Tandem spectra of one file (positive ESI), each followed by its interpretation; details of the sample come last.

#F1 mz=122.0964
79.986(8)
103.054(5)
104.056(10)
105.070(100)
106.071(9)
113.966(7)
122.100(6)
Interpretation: The ion is C8H12N+. tR 1.7 min.
Peak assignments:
105.070 C8H9+ loss of NH3

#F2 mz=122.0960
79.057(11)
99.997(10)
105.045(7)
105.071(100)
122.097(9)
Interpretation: The ion is C8H12N+. tR 0.7 min.
Peak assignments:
105.071 C8H9+ loss of NH3
122.097 precursor

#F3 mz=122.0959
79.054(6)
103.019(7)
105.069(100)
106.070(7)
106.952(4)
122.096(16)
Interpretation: The ion is C8H12N+. Class: Benzene and substituted derivatives. tR 1.5 min.
Peak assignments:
79.054 C6H7+ loss of C2H5N
105.069 C8H9+ loss of NH3
122.096 precursor

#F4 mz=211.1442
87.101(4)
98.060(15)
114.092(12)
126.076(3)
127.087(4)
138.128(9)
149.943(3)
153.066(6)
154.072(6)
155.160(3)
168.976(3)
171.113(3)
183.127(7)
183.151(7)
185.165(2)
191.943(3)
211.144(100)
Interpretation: Cyclo(proline-leucine), CC(C)CC1NC(=O)C2CCCN2C1=O or a close isomer (C11H18N2O2, [M+H]+). Class: Carboxylic acids and derivatives. tR 1.6 min.
Peak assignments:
98.060 C5H8NO+
114.092 C6H12NO+ loss of C5H7NO
127.087 C6H11N2O+ loss of C5H8O
138.128 C9H16N+ loss of C2H3NO2
153.066 C7H9N2O2+ loss of C4H10
154.072 C7H10N2O2+•
171.113 C8H15N2O2+ loss of C3H4
211.144 precursor
Structure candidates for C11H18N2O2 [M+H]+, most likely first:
Cyclo(proline-leucine), CC(C)CC1NC(=O)C2CCCN2C1=O: 44%
CCCCC1NC(=O)C2CCCN2C1=O: 6%
something else: 50%

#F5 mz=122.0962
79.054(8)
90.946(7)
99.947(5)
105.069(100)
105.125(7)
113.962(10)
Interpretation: The ion is C8H12N+. tR 1.3 min.
Peak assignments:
79.054 C6H7+ loss of C2H5N
105.069 C8H9+ loss of NH3

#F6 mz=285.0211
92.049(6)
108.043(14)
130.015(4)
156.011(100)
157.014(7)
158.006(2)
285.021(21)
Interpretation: Best structure, with high confidence: Sulfachloropyridazine, Nc1ccc(S(=O)(=O)Nc2ccc(Cl)nn2)cc1 (C10H9ClN4O2S, [M+H]+). tR 2.4 min.
Peak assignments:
92.049 C6H6N+ (*c1ccc(N)cc1)
156.011 C6H6NO2S+ (*S(=O)(=O)c1ccc(N)cc1)
285.021 precursor
Structure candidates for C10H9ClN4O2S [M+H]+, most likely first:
Sulfachloropyridazine, Nc1ccc(S(=O)(=O)Nc2ccc(Cl)nn2)cc1: 91%
Sulfaclozine, Nc1ccc(S(=O)(=O)Nc2cncc(Cl)n2)cc1: 4%
something else: 5%

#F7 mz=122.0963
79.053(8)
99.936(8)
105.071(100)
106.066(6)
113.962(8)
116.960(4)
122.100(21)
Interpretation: The ion is C8H12N+. Class: Benzene and substituted derivatives. tR 1.3 min.
Peak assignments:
79.053 C6H7+ loss of C2H5N
105.071 C8H9+ loss of NH3

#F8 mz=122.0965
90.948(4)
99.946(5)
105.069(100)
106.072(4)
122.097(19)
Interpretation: The ion is C8H12N+. tR 2.4 min.
Peak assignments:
105.069 C8H9+ loss of NH3
122.097 precursor

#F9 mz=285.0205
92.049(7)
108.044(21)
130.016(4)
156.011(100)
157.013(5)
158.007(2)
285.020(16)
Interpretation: Best structure, with high confidence: Sulfachloropyridazine, Nc1ccc(S(=O)(=O)Nc2ccc(Cl)nn2)cc1 (C10H9ClN4O2S, [M+H]+). Class: Benzene and substituted derivatives. tR 2.5 min.
Peak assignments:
92.049 C6H6N+ (*c1ccc(N)cc1)
108.044 C6H6NO+
156.011 C6H6NO2S+ (*S(=O)(=O)c1ccc(N)cc1)
285.020 precursor
Structure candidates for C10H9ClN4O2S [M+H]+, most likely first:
Sulfachloropyridazine, Nc1ccc(S(=O)(=O)Nc2ccc(Cl)nn2)cc1: 91%
Sulfaclozine, Nc1ccc(S(=O)(=O)Nc2cncc(Cl)n2)cc1: 4%
something else: 5%

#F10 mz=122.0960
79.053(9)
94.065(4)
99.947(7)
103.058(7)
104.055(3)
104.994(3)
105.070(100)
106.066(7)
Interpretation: The ion is C8H12N+. tR 1.3 min.
Peak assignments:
105.070 C8H9+ loss of NH3
106.066 C7H8N+ loss of CH4

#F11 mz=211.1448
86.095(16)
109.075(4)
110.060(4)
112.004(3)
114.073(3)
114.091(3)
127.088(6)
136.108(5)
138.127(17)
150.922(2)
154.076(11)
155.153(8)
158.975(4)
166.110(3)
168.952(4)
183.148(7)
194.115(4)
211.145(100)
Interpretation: Cyclo(proline-leucine), CC(C)CC1NC(=O)C2CCCN2C1=O or a close isomer (C11H18N2O2, [M+H]+). Class: Carboxylic acids and derivatives. tR 1.4 min.
Peak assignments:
86.095 C5H12N+
109.075 C6H9N2+
110.060 C6H8NO+
114.091 C6H12NO+ loss of C5H7NO
138.127 C9H16N+ loss of C2H3NO2
155.153 C9H19N2+ loss of C2O2
166.110 C9H14N2O+•
183.148 C10H19N2O+ loss of CO
211.145 precursor
Structure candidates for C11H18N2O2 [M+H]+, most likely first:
Cyclo(proline-leucine), CC(C)CC1NC(=O)C2CCCN2C1=O: 44%
CCCCC1NC(=O)C2CCCN2C1=O: 5%
something else: 51%

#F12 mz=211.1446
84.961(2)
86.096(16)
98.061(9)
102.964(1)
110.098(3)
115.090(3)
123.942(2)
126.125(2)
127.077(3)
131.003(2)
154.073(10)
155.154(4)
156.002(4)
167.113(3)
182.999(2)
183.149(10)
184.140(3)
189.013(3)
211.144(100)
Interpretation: The ion is C11H19N2O2+. tR 1.5 min.
Peak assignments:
86.096 C5H12N+
98.061 C5H8NO+
154.073 C7H10N2O2+•
155.154 C9H19N2+ loss of C2O2
183.149 C10H19N2O+ loss of CO
211.144 precursor
Structure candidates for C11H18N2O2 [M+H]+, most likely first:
Cyclo(proline-leucine), CC(C)CC1NC(=O)C2CCCN2C1=O: 13%
CCCCC1NC(=O)C2CCCN2C1=O: 5%
something else: 82%

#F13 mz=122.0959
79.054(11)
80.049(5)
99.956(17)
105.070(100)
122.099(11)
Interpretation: The ion is C8H12N+. tR 1.2 min.
Peak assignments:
79.054 C6H7+ loss of C2H5N
80.049 C5H6N+ loss of C3H6
105.070 C8H9+ loss of NH3

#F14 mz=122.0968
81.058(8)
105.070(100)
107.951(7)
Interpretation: The ion is C8H12N+. tR 1.4 min.
Peak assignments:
105.070 C8H9+ loss of NH3

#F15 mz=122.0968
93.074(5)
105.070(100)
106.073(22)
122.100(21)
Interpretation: The ion is C8H12N+. tR 1.3 min.
Peak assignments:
105.070 C8H9+ loss of NH3

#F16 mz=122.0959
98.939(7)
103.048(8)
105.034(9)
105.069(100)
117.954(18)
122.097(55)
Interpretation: The ion is C8H12N+. tR 1.6 min.
Peak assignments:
105.069 C8H9+ loss of NH3
122.097 precursor

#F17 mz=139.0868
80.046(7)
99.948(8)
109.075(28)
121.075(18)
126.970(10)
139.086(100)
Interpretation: Ion C7H11N2O+, likely [M+H]+ of C7H10N2O; structure open. tR 1.2 min.
Peak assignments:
109.075 C6H9N2+ loss of CH2O
121.075 C7H9N2+ loss of H2O
139.086 precursor
Structure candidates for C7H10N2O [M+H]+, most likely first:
(5,6-dimethylpyrazin-2-yl)methanol, Cc1ncc(CO)nc1C: 15%
(5-amino-2-methyl-4-pyridinyl)methanol, Cc1cc(CO)c(N)cn1: 10%
(5,6-dimethylpyrimidin-4-yl)methanol, Cc1ncnc(CO)c1C: 5%
[2-(methylamino)-3-pyridinyl]methanol, CNc1ncccc1CO: 3%
something else: 67%

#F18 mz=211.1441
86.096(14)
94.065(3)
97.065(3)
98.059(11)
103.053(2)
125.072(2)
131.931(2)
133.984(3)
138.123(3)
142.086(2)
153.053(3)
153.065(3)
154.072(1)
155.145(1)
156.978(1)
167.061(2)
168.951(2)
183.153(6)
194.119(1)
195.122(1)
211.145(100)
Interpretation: The ion is C11H19N2O2+. tR 1.5 min.
Peak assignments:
86.096 C5H12N+
94.065 C6H8N+
97.065 C6H9O+
98.059 C5H8NO+
103.053 C8H7+
125.072 C6H9N2O+ loss of C5H10O
142.086 C7H12NO2+ loss of C4H7N
153.065 C7H9N2O2+ loss of C4H10
154.072 C7H10N2O2+•
211.145 precursor
Structure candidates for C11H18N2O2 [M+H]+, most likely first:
Cyclo(proline-leucine), CC(C)CC1NC(=O)C2CCCN2C1=O: 12%
CCCCC1NC(=O)C2CCCN2C1=O: 8%
something else: 80%

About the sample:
Acquired on: maXis
This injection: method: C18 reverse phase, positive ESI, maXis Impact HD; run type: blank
Title: HMP cultures full set
Accession: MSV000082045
